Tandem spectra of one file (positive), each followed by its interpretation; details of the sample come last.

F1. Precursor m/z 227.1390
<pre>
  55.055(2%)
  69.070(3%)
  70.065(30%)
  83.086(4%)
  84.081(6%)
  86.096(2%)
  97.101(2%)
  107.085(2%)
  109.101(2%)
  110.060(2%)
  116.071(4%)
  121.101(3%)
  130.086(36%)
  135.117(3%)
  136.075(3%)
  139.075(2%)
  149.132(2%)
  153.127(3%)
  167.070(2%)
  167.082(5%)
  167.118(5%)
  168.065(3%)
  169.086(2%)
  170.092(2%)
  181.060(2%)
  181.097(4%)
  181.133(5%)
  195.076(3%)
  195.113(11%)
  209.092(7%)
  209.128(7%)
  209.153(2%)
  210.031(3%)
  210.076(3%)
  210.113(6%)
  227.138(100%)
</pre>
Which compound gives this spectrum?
Ion C11H19N2O3+, likely [M+H]+ of C11H18N2O3; structure open. Likely class: Carboxylic acids and derivatives. Confidence 0.96. Elutes at 6.8 min.

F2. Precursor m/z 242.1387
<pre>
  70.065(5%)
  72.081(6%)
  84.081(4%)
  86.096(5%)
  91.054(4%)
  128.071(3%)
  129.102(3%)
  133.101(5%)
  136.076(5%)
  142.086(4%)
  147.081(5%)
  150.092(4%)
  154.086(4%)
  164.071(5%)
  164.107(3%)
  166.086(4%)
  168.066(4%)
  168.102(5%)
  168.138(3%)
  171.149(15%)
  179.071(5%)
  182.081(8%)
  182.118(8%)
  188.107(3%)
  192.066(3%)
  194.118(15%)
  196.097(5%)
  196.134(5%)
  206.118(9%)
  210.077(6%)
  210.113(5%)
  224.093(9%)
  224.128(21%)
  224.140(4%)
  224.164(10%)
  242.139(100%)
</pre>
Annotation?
The ion is C12H20NO4+. Confidence 1.00. Elutes at 6.8 min.

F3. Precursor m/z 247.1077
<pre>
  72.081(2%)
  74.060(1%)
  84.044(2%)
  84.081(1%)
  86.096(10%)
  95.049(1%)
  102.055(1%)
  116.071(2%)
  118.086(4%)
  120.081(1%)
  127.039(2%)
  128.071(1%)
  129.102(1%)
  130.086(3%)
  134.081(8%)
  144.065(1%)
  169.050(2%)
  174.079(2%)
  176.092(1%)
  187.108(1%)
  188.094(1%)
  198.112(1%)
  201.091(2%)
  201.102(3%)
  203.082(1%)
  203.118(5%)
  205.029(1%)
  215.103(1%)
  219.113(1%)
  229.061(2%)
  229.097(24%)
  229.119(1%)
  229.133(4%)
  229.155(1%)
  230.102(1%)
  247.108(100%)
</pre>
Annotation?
The ion is C13H15N2O3+. Confidence 1.00. Elutes at 7.1 min.

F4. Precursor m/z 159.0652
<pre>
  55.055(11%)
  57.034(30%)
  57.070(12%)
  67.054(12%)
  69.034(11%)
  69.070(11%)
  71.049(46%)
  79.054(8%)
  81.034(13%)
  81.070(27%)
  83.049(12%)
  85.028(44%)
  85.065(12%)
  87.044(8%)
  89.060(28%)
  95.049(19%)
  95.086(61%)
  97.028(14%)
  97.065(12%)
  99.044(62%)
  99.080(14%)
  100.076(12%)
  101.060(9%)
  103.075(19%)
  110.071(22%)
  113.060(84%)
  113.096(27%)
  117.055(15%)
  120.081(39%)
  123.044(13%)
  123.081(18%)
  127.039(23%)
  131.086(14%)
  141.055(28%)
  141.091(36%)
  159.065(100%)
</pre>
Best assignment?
No annotation. Elutes at 7.0 min.

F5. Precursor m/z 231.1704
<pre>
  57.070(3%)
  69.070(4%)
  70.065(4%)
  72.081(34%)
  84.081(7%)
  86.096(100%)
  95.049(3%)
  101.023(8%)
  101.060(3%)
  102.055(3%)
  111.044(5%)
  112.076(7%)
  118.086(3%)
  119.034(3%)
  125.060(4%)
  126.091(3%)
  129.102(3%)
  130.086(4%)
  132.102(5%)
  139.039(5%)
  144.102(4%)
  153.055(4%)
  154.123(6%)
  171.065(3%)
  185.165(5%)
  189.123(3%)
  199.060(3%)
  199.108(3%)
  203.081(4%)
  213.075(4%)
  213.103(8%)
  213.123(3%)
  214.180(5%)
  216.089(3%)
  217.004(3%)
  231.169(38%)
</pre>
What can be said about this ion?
Ion C11H23N2O3+, likely [M+H]+ of C11H22N2O3; structure open. Likely class: Carboxylic acids and derivatives. Confidence 0.99. Elutes at 7.0 min.
Ranked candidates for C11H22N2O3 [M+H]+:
- Leucylvaline, CC(C)CC(N)C(=O)NC(C(=O)O)C(C)C: 0.06
- CCCCNCC(=O)NC(C(=O)O)C(C)C: 0.04
- none of these: 0.90

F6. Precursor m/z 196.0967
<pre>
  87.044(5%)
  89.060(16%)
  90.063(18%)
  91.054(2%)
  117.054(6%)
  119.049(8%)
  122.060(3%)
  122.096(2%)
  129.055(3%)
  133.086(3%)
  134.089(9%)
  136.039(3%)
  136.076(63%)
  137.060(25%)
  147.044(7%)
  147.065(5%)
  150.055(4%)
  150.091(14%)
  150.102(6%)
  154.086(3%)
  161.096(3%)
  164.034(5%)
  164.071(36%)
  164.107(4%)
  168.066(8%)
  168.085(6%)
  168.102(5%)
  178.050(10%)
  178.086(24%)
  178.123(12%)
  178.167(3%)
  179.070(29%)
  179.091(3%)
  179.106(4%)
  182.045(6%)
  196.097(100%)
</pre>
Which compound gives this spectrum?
The ion is C10H14NO3+. Confidence 1.00. Elutes at 7.1 min.
Ranked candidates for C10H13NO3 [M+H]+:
- Tyrosine methyl ester, COC(=O)C(N)Cc1ccc(O)cc1: 0.19
- none of these: 0.81

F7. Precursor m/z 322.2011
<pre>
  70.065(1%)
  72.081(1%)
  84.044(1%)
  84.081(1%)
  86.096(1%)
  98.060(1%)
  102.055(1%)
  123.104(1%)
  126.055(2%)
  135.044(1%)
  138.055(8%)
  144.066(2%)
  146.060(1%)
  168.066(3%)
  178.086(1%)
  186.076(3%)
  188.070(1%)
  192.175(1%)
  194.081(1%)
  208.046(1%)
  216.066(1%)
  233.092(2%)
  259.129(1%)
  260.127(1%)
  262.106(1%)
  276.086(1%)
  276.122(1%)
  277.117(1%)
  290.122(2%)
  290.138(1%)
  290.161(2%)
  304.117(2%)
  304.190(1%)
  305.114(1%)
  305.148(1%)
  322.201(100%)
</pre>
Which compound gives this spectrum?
The ion is C18H28NO4+. Confidence 0.99. Elutes at 7.1 min.

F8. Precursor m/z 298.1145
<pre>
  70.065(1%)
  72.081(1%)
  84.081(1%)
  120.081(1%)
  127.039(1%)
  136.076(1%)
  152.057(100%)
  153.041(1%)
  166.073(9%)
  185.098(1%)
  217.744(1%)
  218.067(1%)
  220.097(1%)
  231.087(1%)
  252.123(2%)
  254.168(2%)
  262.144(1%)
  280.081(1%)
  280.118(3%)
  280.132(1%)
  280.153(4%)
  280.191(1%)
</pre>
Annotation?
The ion is C11H16N5O5+. Confidence 1.00. Elutes at 6.9 min.

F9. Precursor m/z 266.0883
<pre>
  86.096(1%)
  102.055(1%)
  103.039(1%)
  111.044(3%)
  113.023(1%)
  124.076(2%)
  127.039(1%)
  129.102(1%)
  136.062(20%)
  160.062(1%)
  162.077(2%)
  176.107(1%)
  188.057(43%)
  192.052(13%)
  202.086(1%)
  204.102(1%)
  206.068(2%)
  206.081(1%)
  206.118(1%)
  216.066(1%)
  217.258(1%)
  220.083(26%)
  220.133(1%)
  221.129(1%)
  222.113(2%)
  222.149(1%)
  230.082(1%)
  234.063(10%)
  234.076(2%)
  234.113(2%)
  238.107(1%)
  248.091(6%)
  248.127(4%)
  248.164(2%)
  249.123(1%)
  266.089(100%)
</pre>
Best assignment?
Ion C10H12N5O4+, likely [M+H]+ of C10H11N5O4; structure open. Likely class: Carboxylic acids and derivatives. Confidence 0.97. Elutes at 7.1 min.
Ranked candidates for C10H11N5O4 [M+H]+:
- COC(=O)CC(Nc1ncnc2nc[nH]c12)C(=O)O (in silico): 0.10
- 2-(7H-purin-6-ylamino)pentanedioic acid, O=C(O)CCC(Nc1ncnc2nc[nH]c12)C(=O)O: 0.04
- none of these: 0.86

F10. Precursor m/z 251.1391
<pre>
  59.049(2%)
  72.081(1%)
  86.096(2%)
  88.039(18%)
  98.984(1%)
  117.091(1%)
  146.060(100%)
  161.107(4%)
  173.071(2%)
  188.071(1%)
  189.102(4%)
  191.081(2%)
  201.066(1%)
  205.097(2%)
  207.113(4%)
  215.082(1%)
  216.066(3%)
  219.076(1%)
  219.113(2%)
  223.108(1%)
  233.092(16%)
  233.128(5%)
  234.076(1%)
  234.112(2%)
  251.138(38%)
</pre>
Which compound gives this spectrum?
Ion C13H19N2O3+, likely [M+H]+ of C13H18N2O3; structure open. Confidence 0.71. Elutes at 7.0 min.

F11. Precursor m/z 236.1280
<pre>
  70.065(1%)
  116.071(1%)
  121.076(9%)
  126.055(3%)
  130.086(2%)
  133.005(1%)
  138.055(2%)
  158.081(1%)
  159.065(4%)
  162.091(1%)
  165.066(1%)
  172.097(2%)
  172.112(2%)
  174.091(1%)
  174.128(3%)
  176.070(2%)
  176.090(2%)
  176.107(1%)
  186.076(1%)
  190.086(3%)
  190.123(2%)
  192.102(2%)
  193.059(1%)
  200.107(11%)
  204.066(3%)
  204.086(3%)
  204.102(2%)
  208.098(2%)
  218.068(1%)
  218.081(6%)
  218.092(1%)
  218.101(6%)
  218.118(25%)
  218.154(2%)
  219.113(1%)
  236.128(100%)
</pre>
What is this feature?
The ion is C13H18NO3+. Confidence 0.97. Elutes at 7.1 min.

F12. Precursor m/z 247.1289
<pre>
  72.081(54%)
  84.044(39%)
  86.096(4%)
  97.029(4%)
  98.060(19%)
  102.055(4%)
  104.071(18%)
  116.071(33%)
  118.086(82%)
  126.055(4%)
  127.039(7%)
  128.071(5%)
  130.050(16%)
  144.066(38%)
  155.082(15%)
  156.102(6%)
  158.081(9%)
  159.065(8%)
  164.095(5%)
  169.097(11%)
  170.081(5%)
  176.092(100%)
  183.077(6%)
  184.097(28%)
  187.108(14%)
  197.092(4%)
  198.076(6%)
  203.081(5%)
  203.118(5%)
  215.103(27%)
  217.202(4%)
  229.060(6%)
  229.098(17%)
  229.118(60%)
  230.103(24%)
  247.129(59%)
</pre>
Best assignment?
Ion C10H19N2O5+, likely [M+H]+ of C10H18N2O5; structure open. Likely class: Carboxylic acids and derivatives. Confidence 0.97. Elutes at 6.8 min.
Ranked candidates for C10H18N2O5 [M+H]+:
- gamma-glutamylvaline, CC(C)C(NC(=O)CCC(N)C(=O)O)C(=O)O: 0.19
- 2-amino-5-[[(1S)-1-carboxybutyl]amino]-5-oxopentanoic acid, CCCC(NC(=O)CCC(N)C(=O)O)C(=O)O: 0.04
- H-glu-val-oh, CC(C)C(NC(=O)C(N)CCC(=O)O)C(=O)O: 0.04
- none of these: 0.73

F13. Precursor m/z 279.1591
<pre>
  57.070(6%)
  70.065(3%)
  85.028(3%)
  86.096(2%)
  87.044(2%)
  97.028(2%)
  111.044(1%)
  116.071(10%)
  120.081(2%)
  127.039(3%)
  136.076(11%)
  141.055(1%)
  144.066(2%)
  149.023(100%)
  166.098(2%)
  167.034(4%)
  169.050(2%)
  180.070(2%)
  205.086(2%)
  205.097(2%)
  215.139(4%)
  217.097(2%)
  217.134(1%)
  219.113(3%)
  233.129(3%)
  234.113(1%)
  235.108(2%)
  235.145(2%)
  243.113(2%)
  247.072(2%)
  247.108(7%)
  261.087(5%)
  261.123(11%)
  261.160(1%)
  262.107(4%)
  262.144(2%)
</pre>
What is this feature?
Ion C16H23O4+, likely [M+H]+ of C16H22O4; structure open. Likely class: Benzene and substituted derivatives. Confidence 0.99. Elutes at 6.9 min.
Ranked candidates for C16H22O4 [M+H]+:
- Dibutyl phthalate, CCCCOC(=O)c1ccccc1C(=O)OCCCC: 0.32
- Octyl hydrogen phthalate, CCCCCCCCOC(=O)c1ccccc1C(=O)O: 0.08
- Diisobutyl phthalate, CC(C)COC(=O)c1ccccc1C(=O)OCC(C)C: 0.06
- Butyl isobutyl phthalate, CCCCOC(=O)c1ccccc1C(=O)OCC(C)C: 0.04
- none of these: 0.50

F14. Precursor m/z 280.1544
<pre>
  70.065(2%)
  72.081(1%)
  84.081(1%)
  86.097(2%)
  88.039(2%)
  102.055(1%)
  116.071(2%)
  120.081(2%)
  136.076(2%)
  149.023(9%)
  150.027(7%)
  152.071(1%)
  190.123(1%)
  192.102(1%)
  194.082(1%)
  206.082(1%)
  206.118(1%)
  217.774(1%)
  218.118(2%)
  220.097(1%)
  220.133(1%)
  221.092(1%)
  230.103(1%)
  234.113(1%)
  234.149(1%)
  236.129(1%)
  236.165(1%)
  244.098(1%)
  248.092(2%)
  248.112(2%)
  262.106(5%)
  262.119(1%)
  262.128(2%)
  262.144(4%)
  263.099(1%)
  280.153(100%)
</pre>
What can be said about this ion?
The ion is C15H22NO4+. Confidence 0.95. Elutes at 6.9 min.

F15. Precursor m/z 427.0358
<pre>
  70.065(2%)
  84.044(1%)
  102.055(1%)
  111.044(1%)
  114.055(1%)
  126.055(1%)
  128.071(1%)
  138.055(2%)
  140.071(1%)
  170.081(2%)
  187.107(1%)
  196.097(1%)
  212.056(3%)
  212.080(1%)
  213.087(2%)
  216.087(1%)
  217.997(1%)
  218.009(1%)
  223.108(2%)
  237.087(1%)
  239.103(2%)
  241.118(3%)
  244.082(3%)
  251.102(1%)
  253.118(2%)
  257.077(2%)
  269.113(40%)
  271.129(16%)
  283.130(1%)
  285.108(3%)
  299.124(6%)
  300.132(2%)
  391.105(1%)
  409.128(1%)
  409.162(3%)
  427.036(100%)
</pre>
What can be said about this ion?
Unknown. Elutes at 7.1 min.

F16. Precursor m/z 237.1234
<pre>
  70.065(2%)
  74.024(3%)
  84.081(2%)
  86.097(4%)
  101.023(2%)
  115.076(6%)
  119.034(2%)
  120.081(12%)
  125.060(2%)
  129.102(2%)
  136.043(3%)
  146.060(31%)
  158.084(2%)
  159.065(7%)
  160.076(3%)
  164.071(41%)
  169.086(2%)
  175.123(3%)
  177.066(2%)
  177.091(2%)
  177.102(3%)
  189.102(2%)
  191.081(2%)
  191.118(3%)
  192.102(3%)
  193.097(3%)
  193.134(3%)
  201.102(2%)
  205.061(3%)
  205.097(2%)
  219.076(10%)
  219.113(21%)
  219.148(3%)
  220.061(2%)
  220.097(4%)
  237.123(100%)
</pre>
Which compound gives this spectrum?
Ion C12H17N2O3+, likely [M+H]+ of C12H16N2O3; structure open. Confidence 0.87. Elutes at 6.9 min.

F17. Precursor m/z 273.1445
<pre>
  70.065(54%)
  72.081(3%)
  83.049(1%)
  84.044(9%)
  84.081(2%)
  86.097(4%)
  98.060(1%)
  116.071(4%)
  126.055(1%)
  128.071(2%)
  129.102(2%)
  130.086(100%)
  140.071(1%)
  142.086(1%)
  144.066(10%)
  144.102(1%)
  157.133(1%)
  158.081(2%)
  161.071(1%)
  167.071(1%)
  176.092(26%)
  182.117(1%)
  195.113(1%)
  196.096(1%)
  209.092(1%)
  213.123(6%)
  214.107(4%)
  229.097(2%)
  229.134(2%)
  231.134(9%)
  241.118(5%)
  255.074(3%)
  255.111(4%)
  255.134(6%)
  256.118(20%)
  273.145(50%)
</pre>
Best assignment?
Ion C12H21N2O5+, likely [M+H]+ of C12H20N2O5; structure open. Likely class: Carboxylic acids and derivatives. Confidence 0.95. Elutes at 7.1 min.
Ranked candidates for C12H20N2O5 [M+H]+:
- COC(=O)C(N)CCC(=O)N1CCCC1C(=O)OC (in silico): 0.17
- none of these: 0.83

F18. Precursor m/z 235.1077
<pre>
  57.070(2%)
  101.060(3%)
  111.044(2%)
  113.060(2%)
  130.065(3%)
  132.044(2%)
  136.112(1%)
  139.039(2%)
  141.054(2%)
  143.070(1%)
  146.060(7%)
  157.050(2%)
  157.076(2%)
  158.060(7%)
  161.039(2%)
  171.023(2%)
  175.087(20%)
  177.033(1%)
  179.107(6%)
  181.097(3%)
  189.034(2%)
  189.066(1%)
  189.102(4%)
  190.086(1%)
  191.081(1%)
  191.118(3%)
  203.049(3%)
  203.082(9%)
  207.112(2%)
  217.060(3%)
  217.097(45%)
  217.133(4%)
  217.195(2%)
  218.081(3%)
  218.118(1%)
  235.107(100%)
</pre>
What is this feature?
The ion is C12H15N2O3+. Confidence 1.00. Elutes at 7.1 min.

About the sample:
Source given for the study: environmental samples
Study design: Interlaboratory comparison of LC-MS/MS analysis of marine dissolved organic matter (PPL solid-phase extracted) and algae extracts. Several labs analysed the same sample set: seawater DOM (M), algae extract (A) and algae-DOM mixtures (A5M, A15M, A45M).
This injection: extract: PPL solid-phase extraction; material: algae extract 45% in marine DOM; method: laboratory 24
Study: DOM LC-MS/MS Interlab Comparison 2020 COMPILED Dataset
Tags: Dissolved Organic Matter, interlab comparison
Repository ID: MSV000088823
